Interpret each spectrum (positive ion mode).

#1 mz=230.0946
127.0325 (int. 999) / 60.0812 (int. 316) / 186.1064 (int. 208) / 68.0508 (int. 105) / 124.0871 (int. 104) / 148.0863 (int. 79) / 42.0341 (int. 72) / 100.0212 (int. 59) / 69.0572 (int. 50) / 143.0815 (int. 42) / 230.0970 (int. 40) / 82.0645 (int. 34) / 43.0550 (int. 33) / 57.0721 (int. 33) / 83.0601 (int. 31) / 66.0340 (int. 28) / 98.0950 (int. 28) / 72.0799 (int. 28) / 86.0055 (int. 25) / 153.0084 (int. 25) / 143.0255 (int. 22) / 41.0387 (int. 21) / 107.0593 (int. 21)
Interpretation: Formula C9H15N3O2S, ion [M+H]+. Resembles Ergothioneine (C[N+](C)(C)C(Cc1cnc([S-])[nH]1)C(=O)O) but not peak for peak; possibly an isomer. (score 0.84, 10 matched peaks). Retention 1606 s.
Annotated peaks: 42.0341: C2H4N+ | 60.0812: C3H10N+ | 83.0601: C4H7N2+ | 86.0055: C3H4NS+ | 100.0212: C4H6NS+ | 127.0325: C5H7N2S+ | 186.1064: C8H16N3S+ loss of CO2 | 230.0970: C9H16N3O2S+ (precursor)

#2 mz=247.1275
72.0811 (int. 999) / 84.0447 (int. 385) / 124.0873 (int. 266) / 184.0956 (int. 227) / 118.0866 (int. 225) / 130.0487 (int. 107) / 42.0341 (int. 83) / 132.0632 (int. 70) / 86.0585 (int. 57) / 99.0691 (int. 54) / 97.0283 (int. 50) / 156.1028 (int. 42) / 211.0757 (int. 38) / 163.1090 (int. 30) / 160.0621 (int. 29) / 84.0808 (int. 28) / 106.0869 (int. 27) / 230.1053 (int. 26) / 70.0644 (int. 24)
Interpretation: Level 3: related to the [M+H]+ ion of gamma-Glutamylleucine, CC(C)CC(NC(=O)CCC(N)C(=O)O)C(=O)O, with -CH2 (-14.0157 Da). (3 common, 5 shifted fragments) So [M+H]+ of C10H18N2O5. Most simply one CH2 fewer (demethylated form or lower homolog), position undetermined. Treat the relationship as a lead only. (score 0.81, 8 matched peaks). Retention 2171 s.
Annotated peaks: 42.0341: C2H4N+ | 72.0811: C4H10N+ | 84.0447: C4H6NO+ | 118.0866: C5H12NO2+ | 130.0487: C5H8NO3+ | 156.1028: C8H14NO2+ loss of C2H5NO3 | 184.0956: C9H14NO3+ loss of CH5NO2

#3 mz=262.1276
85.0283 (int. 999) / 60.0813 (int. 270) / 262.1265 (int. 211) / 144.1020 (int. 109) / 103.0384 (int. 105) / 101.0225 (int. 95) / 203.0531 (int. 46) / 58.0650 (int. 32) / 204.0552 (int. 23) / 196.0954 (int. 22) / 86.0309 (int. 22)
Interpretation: C11H19NO6, seen as [M+H]+: CAR 4:1;O2. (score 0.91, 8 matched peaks). Retention 1811 s.
Annotated peaks: 60.0813: C3H10N+ | 85.0283: C4H5O2+ | 101.0225: C4H5O3+ | 103.0384: C4H7O3+ | 144.1020: C7H14NO2+ | 262.1265: C11H20NO6+ (precursor)

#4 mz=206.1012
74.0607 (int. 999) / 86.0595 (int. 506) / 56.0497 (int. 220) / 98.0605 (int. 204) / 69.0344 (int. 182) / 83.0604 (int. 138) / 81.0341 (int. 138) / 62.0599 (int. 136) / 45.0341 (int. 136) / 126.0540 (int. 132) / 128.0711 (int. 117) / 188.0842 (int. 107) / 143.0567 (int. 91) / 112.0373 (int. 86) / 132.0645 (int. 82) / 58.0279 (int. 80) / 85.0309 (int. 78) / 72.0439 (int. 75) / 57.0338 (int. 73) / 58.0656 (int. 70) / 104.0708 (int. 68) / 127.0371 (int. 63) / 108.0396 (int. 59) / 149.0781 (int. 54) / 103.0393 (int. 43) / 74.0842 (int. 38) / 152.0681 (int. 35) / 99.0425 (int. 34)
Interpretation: The ion is C8H16NO5+. Confidence 1.00. Retention 1725 s.
Annotated peaks: 45.0341: C2H5O+ | 56.0497: C3H6N+ | 57.0338: C3H5O+ | 58.0279: C2H4NO+ | 58.0656: C3H8N+ | 62.0599: C2H8NO+ | 69.0344: C4H5O+ | 72.0439: C3H6NO+ | 74.0607: C3H8NO+ | 81.0341: C5H5O+ | 86.0595: C4H8NO+ | 98.0605: C5H8NO+ | 103.0393: C4H7O3+ | 104.0708: C4H10NO2+ | 126.0540: C6H8NO2+ loss of C2H8O3 | 128.0711: C6H10NO2+ loss of C2H6O3 | 132.0645: C5H10NO3+ loss of C3H6O2
Candidates for C8H17NO6 [M+H-H2O]+, with the chance of each: O=CC(NCCO)C(O)C(O)C(O)CO (in silico): 0.11 | O=C(CNCCO)C(O)C(O)C(O)CO (in silico): 0.04 | none of these: 0.85

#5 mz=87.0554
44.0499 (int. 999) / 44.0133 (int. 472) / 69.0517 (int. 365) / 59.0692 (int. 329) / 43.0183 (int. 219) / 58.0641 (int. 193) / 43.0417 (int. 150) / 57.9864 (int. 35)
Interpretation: Likely formula C3H6N2O ([M+H]+, ion C3H7N2O+). Confidence 0.93. Retention 1693 s.
Annotated peaks: 43.0183: C2H3O+ loss of CH4N2 | 44.0133: CH2NO+ loss of C2H5N | 44.0499: C2H6N+ loss of HNCO
Candidates for C3H6N2O [M+H]+, with the chance of each: 2-Imidazolidinone, O=C1NCCN1: 0.32 | 4-methyl-1,3-diazetidin-2-one, CC1NC(=O)N1: 0.05 | 4,5-dihydro-1,3-oxazol-2-amine, NC1=NCCO1: 0.03 | none of these: 0.60

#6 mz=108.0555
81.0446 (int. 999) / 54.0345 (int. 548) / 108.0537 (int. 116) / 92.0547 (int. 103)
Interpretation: Likely formula C5H5N3 ([M+H]+, ion C5H6N3+). Confidence 0.97. Retention 2335 s.
Annotated peaks: 54.0345: C3H4N+ loss of C2H2N2 | 81.0446: C4H5N2+ loss of HCN

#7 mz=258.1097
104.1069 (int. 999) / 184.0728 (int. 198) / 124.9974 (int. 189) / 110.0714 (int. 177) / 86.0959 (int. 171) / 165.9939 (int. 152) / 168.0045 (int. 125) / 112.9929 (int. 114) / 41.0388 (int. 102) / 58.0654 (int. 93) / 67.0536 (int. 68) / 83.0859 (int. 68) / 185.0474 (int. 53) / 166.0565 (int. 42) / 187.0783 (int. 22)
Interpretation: The ion is C8H21NO6P+. Confidence 1.00. Retention 2290 s.
Annotated peaks: 41.0388: C3H5+ | 58.0654: C3H8N+ | 67.0536: C5H7+ | 83.0859: C6H11+ | 86.0959: C5H12N+ | 104.1069: C5H14NO+ | 184.0728: C5H15NO4P+ loss of C3H6O2

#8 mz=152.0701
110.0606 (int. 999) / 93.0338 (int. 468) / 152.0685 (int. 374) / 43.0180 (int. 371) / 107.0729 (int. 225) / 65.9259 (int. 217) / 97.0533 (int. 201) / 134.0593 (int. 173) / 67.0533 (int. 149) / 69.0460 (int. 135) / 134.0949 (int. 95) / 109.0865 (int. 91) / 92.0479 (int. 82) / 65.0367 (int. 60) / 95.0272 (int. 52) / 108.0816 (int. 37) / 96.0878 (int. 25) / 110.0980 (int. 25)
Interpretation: The ion is C8H10NO2+. Confidence 1.00. Retention 1615 s.
Annotated peaks: 43.0180: C2H3O+ | 67.0533: C5H7+ loss of C3H3NO2 | 93.0338: C6H5O+ loss of C2H5NO | 110.0606: C6H8NO+ loss of C2H2O | 134.0593: C8H8NO+ loss of H2O

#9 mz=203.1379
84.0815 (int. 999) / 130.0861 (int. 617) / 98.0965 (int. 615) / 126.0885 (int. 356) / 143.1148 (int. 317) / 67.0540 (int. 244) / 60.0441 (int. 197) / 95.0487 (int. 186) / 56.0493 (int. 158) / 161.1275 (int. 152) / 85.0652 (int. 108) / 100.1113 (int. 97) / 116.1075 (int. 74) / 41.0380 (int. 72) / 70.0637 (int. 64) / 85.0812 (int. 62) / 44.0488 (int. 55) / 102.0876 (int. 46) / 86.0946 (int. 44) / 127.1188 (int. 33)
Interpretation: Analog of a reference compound (CCCNCCCCC(NC(C)=O)C(=O)O); mass difference -28.0313, -C2H4. (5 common, 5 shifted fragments) That gives C9H18N2O3 ([M+H]+). The link is tentative. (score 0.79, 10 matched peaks). Retention 1756 s.
Annotated peaks: 56.0493: C3H6N+ | 84.0815: C5H10N+ | 85.0652: C5H9O+ | 98.0965: C6H12N+ | 100.1113: C6H14N+ | 116.1075: C6H14NO+ loss of C3H5NO2 | 130.0861: C6H12NO2+ loss of C3H7NO | 161.1275: C7H17N2O2+ loss of C2H2O

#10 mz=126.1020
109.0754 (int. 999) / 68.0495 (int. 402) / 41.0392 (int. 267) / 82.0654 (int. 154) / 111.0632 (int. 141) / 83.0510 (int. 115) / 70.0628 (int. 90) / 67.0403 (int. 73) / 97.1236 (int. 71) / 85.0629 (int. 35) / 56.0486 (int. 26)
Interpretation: Likely formula C6H11N3 ([M+H]+, ion C6H12N3+). Confidence 0.95. Retention 1946 s.
Annotated peaks: 41.0392: C3H5+ loss of C3H7N3 | 68.0495: C4H6N+ loss of C2H6N2 | 82.0654: C5H8N+ loss of CH4N2 | 109.0754: C6H9N2+ loss of NH3

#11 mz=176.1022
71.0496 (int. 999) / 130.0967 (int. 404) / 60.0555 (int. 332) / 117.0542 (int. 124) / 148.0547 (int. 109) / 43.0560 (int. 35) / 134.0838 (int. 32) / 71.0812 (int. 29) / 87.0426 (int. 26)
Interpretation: Likely formula C6H13N3O3 ([M+H]+, ion C6H14N3O3+). Confidence 0.98. Retention 1773 s.
Annotated peaks: 71.0496: C4H7O+ | 117.0542: C5H9O3+ loss of CH5N3 | 130.0967: C5H12N3O+ loss of CH2O2
Candidates for C6H13N3O3 [M+H]+, with the chance of each: 5-Guanidino-2-hydroxypentanoic acid, N=C(N)NCCCC(O)C(=O)O: 0.48 | none of these: 0.52

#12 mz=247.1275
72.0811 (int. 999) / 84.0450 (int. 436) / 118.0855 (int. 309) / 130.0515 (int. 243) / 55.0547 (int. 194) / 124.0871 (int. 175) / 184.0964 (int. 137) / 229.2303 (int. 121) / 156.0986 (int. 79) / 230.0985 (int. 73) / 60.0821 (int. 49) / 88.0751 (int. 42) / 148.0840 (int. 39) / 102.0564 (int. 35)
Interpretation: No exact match. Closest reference: gamma-Glutamylleucine, CC(C)CC(NC(=O)CCC(N)C(=O)O)C(=O)O ([M+H]+ 261.1445), shifted by -14.0157 (-CH2). (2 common, 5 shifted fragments) That gives C10H18N2O5 ([M+H]+). Suggests one CH2 fewer (demethylated form or lower homolog). Treat the relationship as a lead only. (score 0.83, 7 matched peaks). Retention 2206 s.
Annotated peaks: 72.0811: C4H10N+ | 84.0450: C4H6NO+ | 118.0855: C5H12NO2+ | 184.0964: C9H14NO3+ loss of CH5NO2

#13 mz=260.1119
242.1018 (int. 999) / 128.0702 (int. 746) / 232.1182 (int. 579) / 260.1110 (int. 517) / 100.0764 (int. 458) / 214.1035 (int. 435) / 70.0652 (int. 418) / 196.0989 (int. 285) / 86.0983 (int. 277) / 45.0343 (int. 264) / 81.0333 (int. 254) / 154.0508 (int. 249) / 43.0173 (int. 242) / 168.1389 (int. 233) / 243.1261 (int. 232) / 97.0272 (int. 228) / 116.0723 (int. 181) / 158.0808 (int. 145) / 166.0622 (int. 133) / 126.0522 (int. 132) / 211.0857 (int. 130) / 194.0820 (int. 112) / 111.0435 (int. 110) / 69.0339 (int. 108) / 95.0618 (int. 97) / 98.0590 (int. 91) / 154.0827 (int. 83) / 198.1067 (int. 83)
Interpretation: The ion is C11H18NO6+. Confidence 1.00. Retention 1817 s.
Annotated peaks: 43.0173: C2H3O+ | 45.0343: C2H5O+ | 69.0339: C4H5O+ | 70.0652: C4H8N+ | 81.0333: C5H5O+ | 97.0272: C5H5O2+ | 98.0590: C5H8NO+ | 100.0764: C5H10NO+ | 111.0435: C6H7O2+ | 128.0702: C6H10NO2+ | 154.0508: C7H8NO3+ | 158.0808: C7H12NO3+ | 194.0820: C10H12NO3+ loss of CH6O3 | 232.1182: C10H18NO5+ loss of CO | 242.1018: C11H16NO5+ loss of H2O | 260.1110: C11H18NO6+ (precursor)
Candidates for C11H19NO7 [M+H-H2O]+, with the chance of each: O=C(CN1CCCC1C(=O)O)C(O)C(O)C(O)CO: 0.34 | N-(1-Deoxy-1-fructosyl)proline, O=C(O)C1CCCN1CC1(O)OC(CO)C(O)C1O: 0.08 | none of these: 0.58

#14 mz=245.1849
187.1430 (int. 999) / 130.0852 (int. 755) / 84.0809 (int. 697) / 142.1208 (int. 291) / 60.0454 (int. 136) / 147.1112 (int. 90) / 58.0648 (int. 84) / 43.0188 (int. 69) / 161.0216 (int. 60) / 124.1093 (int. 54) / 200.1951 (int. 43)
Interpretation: Likely formula C12H24N2O3 ([M+H]+, ion C12H25N2O3+). Confidence 0.99. Retention 2091 s.
Annotated peaks: 43.0188: C2H3O+ | 58.0648: C3H8N+ | 60.0454: C2H6NO+ | 84.0809: C5H10N+ | 130.0852: C6H12NO2+ | 187.1430: C9H19N2O2+ loss of C3H6O
Candidates for C12H24N2O3 [M+H]+, with the chance of each: CC(=O)CC(C)(C)NCCCCC(N)C(=O)O (in silico): 0.13 | none of these: 0.87

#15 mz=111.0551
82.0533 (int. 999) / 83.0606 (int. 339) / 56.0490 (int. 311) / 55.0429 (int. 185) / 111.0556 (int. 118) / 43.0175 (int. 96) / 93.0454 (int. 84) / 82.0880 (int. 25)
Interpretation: Likely formula C5H6N2O ([M+H]+, ion C5H7N2O+). Confidence 0.97. Retention 1812 s.
Annotated peaks: 43.0175: C2H3O+ loss of C3H4N2 | 56.0490: C3H6N+ loss of C2HNO | 83.0606: C4H7N2+ loss of CO | 93.0454: C5H5N2+ loss of H2O | 111.0556: C5H7N2O+ (precursor)
Candidates for C5H6N2O [M+H]+, with the chance of each: Imidazole-4-acetaldehyde, O=CCc1c[nH]cn1: 0.48 | none of these: 0.52

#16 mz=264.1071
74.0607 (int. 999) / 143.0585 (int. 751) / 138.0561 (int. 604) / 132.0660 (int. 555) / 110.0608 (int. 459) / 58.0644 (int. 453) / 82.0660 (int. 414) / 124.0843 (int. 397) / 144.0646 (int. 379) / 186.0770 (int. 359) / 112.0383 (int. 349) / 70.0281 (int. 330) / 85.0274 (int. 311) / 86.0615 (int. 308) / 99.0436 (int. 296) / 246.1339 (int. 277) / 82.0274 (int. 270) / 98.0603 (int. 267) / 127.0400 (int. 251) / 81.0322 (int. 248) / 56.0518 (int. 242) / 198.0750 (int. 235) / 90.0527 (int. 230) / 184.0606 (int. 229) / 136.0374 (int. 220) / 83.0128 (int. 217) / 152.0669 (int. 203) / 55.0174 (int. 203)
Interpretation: Ion formula probably C10H18NO7+. Confidence 0.88. Retention 2143 s.
Annotated peaks: 55.0174: C3H3O+ | 58.0644: C3H8N+ | 70.0281: C3H4NO+ | 74.0607: C3H8NO+ | 81.0322: C5H5O+ | 82.0660: C5H8N+ | 83.0128: C4H3O2+ | 85.0274: C4H5O2+ | 98.0603: C5H8NO+ | 99.0436: C5H7O2+ | 110.0608: C6H8NO+ | 112.0383: C5H6NO2+ | 127.0400: C6H7O3+ | 132.0660: C5H10NO3+ | 138.0561: C7H8NO2+ | 144.0646: C6H10NO3+ | 184.0606: C8H10NO4+ loss of C2H8O3 | 186.0770: C8H12NO4+ loss of C2H6O3 | 198.0750: C9H12NO4+ loss of CH6O3

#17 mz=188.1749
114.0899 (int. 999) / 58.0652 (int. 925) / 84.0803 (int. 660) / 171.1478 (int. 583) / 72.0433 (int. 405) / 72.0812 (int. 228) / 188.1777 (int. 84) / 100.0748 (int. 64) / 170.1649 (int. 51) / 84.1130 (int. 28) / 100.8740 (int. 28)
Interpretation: C9H21N3O, seen as [M+H]+. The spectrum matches N8-Acetylspermidine, CC(O)=NCCCCNCCCN (MSI level 2). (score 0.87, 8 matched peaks). Retention 2252 s.
Annotated peaks: 58.0652: C3H8N+ | 72.0433: C3H6NO+ | 72.0812: C4H10N+ | 84.0803: C5H10N+ | 100.0748: C5H10NO+ (piece *CCCN=C(C)O) | 170.1649: C9H20N3+ loss of H2O | 171.1478: C9H19N2O+ loss of NH3 | 188.1777: C9H22N3O+ (precursor)

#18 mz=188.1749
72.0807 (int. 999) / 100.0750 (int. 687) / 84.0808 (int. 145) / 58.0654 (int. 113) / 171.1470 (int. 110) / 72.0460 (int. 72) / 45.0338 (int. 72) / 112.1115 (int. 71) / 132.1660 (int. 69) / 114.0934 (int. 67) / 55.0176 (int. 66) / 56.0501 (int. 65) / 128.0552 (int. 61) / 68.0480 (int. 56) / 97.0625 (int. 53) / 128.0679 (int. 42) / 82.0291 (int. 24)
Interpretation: Level 3: C9H21N3O | [M+H]+ | N1-Acetylspermidine or isomer | CC(=O)NCCCNCCCCN. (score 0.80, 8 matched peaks). Retention 2212 s.
Annotated peaks: 58.0654: C3H8N+ | 72.0807: C4H10N+ | 84.0808: C5H10N+ | 100.0750: C5H10NO+ loss of C4H12N2 | 112.1115: C7H14N+ loss of C2H8N2O

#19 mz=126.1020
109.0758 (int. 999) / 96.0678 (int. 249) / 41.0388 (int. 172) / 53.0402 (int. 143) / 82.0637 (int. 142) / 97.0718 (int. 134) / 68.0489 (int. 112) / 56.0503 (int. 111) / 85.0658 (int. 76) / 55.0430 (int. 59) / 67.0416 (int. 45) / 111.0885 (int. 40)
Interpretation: Likely formula C6H11N3 ([M+H]+, ion C6H12N3+). Confidence 0.94. Retention 1904 s.
Annotated peaks: 41.0388: C3H5+ loss of C3H7N3 | 56.0503: C3H6N+ loss of C3H6N2 | 68.0489: C4H6N+ loss of C2H6N2 | 109.0758: C6H9N2+ loss of NH3

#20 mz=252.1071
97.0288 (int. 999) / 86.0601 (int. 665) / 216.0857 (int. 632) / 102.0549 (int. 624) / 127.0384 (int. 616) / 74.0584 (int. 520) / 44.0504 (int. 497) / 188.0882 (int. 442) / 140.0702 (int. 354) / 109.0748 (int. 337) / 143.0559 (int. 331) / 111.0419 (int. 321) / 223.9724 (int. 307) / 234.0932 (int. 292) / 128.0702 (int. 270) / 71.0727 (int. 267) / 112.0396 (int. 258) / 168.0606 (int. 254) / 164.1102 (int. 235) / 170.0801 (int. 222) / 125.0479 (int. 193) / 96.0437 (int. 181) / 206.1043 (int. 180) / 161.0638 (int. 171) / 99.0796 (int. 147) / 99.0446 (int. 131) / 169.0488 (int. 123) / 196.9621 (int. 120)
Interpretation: The ion is C9H18NO7+. Confidence 0.95. Retention 2218 s.
Annotated peaks: 44.0504: C2H6N+ | 86.0601: C4H8NO+ | 96.0437: C5H6NO+ | 97.0288: C5H5O2+ | 99.0446: C5H7O2+ | 99.0796: C6H11O+ | 102.0549: C4H8NO2+ | 112.0396: C5H6NO2+ | 127.0384: C6H7O3+ | 128.0702: C6H10NO2+ | 140.0702: C7H10NO2+ | 169.0488: C8H9O4+ loss of CH9NO3 | 170.0801: C8H12NO3+ loss of CH6O4 | 216.0857: C9H14NO5+ loss of 2 H2O
Candidates for C9H17NO7 [M+H]+, with the chance of each: CC(OC(C(N)C=O)C(O)C(O)CO)C(=O)O: 0.13 | CC(N)C(=O)OCC(=O)C(O)C(O)C(O)CO: 0.10 | N-(1-deoxy-fructopyranos-1-yl)-alanine betaine, CC(NCC1(O)OCC(O)C(O)C1O)C(=O)O: 0.09 | none of these: 0.68

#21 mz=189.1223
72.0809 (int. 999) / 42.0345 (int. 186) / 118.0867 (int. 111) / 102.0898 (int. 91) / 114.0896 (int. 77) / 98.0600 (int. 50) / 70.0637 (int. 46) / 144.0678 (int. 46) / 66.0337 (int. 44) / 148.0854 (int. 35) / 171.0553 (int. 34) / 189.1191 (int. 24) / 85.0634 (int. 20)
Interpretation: Likely formula C8H16N2O3 ([M+H]+, ion C8H17N2O3+). Confidence 0.97. Retention 1637 s.
Annotated peaks: 42.0345: C2H4N+ | 66.0337: C4H4N+ | 72.0809: C4H10N+ | 98.0600: C5H8NO+ loss of C3H9NO2 | 118.0867: C5H12NO2+ loss of C3H5NO
Candidates for C8H16N2O3 [M+H]+, with the chance of each: Ala-Val, CC(N)C(=O)NC(C(=O)O)C(C)C: 0.15 | Val-L-Ala, CC(NC(=O)C(N)C(C)C)C(=O)O: 0.08 | 2-(3-aminopropanoylamino)-3-methylbutanoic acid, CC(C)C(NC(=O)CCN)C(=O)O: 0.05 | none of these: 0.72

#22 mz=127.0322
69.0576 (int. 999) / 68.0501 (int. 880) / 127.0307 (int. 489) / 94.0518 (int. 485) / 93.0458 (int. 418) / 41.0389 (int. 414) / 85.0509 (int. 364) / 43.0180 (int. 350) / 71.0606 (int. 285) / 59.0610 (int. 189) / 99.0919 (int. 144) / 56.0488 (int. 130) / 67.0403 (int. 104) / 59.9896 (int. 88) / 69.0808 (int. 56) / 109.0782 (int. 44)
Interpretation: Ion formula probably C5H7N2S+. May be an in-source fragment. Confidence 0.83. Retention 1605 s.
Annotated peaks: 41.0389: C3H5+ loss of C2H2N2S | 56.0488: C3H6N+ loss of C2HNS | 59.9896: CH2NS+ loss of C4H5N | 68.0501: C4H6N+ loss of CHNS | 93.0458: C5H5N2+ loss of H2S

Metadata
Species: Homo sapiens
Mass spectrometer: 6545 Q-TOF LC/MS
Dataset: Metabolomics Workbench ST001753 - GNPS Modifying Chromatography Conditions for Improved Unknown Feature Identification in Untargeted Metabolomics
